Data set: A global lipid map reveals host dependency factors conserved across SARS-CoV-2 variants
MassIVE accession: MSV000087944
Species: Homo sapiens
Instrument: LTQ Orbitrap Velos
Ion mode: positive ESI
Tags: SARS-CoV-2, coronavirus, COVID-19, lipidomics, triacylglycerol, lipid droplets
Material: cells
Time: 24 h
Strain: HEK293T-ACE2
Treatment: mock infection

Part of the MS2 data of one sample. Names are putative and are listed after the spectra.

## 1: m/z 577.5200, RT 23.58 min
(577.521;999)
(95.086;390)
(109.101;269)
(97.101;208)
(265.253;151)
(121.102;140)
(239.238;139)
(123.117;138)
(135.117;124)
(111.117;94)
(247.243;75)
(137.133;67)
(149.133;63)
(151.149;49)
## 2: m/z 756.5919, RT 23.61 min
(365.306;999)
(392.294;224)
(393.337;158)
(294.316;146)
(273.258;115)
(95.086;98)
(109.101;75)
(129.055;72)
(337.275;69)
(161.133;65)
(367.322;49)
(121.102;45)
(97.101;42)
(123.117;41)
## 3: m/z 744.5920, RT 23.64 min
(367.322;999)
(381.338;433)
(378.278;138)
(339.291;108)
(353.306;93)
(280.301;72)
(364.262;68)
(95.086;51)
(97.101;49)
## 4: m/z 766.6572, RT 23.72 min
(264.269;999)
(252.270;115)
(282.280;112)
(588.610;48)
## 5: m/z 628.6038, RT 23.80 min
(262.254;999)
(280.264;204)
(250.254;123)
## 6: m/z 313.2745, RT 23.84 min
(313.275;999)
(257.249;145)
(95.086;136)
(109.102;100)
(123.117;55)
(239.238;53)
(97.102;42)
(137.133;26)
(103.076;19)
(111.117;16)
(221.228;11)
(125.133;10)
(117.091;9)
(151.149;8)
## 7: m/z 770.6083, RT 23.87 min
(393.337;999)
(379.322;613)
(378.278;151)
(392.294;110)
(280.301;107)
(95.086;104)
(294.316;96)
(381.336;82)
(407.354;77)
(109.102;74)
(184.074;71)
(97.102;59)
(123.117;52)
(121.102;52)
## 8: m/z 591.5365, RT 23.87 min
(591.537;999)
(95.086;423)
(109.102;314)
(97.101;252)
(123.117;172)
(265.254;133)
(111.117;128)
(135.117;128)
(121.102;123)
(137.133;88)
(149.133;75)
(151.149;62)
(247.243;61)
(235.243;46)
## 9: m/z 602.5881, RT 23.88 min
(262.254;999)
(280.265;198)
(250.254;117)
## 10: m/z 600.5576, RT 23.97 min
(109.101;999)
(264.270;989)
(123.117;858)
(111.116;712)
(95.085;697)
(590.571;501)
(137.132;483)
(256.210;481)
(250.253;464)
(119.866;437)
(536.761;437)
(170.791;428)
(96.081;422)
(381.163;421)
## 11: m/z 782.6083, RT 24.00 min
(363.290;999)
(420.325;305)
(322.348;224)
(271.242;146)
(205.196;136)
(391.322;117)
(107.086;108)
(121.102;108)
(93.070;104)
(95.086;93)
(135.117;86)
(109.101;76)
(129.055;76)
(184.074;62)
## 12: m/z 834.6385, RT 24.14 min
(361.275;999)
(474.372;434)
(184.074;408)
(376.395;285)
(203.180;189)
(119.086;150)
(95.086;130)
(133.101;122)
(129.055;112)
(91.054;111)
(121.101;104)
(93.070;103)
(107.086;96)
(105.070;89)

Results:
1 (577.5200): The ion is C37H69O4+. Likely class: Glycerolipids. Confidence 1.00.
2 (756.5919): The ion is C43H83NO7P+. Likely class: Glycerophospholipids.
3 (744.5920): Assigned ions: 381.338 C24H45O3+, 378.278 C19H41NO4P+, 367.322 C23H43O3+. Ion C42H83NO7P+, likely [M+H]+ of C42H82NO7P; structure open. Likely class: Glycerophospholipids. Confidence 1.00.
4 (766.6572): Ion C46H88NO7+, likely [M+H-H2O]+ of C46H89NO8; structure open. Likely class: Sphingolipids.
5 (628.6038): The ion is C42H78NO2+.
6 (313.2745): The ion is C19H37O3+. Likely class: Glycerolipids. Confidence 1.00.
7 (770.6083): Ion C44H85NO7P+, likely [M+H]+ of C44H84NO7P; structure open. Likely class: Glycerophospholipids. Confidence 0.98.
8 (591.5365): Peaks explained: 109.102 C8H13+, 95.086 C7H11+. Ion C38H71O4+, likely [M+H-H2O]+ of C38H72O5; structure open. Likely class: Glycerolipids. Confidence 0.94.
9 (602.5881): The ion is C40H76NO2+. Likely class: Fatty Acyls. Confidence 1.00.
10 (600.5576): Fragments: 264.270 C18H34N+, 109.101 C8H13+. The ion is C36H74NO5+. Likely class: Glycerolipids. Confidence 0.91.
11 (782.6083): Assigned ions: 420.325 C22H47NO4P+, 363.290 C23H39O3+, 322.348 C22H44N+. The ion is C45H85NO7P+. Likely class: Glycerophospholipids. Confidence 0.99.
12 (834.6385): The ion is C49H89NO7P+. Likely class: Glycerophospholipids.
